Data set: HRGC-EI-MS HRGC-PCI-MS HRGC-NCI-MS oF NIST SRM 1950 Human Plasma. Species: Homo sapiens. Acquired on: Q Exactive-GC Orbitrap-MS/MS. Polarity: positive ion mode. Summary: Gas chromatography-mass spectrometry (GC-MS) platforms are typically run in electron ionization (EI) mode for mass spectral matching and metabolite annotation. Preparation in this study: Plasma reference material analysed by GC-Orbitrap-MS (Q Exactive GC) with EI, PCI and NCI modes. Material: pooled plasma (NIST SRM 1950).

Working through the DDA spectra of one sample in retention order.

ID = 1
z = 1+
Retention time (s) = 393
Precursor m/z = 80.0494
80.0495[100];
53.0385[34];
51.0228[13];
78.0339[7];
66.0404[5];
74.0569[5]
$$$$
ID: The ion is C5H6N+. Likely class: Pyridines and derivatives. (p = 1.00).
Peak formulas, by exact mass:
51.0228 C4H3+
53.0385 C4H5+
80.0495 C5H6N+ precursor

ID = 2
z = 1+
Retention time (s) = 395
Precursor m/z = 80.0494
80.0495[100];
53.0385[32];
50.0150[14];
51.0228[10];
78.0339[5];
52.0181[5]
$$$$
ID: C5H5N, seen as [M+H]+; assigned to Pyridine, c1ccncc1. Likely class: Pyridines and derivatives. (p = 0.99).
Chance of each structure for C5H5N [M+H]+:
0.99 Pyridine, c1ccncc1
0.01 none of these
Peak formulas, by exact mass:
50.0150 C4H2+•
51.0228 C4H3+
52.0181 C3H2N+
53.0385 C4H5+
80.0495 C5H6N+ precursor

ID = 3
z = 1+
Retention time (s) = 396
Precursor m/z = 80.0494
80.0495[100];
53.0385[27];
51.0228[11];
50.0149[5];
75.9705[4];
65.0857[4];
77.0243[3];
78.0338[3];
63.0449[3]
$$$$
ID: The ion is C5H6N+. (p = 1.00).
Peak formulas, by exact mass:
50.0149 C4H2+•
51.0228 C4H3+
53.0385 C4H5+
80.0495 C5H6N+ precursor

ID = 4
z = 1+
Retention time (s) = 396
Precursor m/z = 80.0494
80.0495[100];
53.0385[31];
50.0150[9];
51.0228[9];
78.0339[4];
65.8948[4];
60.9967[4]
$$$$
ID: The ion is C5H6N+. Likely class: Pyridines and derivatives. (p = 1.00).
Peak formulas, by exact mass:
50.0150 C4H2+•
51.0228 C4H3+
53.0385 C4H5+
80.0495 C5H6N+ precursor

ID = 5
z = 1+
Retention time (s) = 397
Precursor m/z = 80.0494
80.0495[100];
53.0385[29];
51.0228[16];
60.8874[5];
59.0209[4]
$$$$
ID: The ion is C5H6N+. (p = 1.00).
Peak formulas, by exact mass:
51.0228 C4H3+
53.0385 C4H5+
80.0495 C5H6N+ precursor
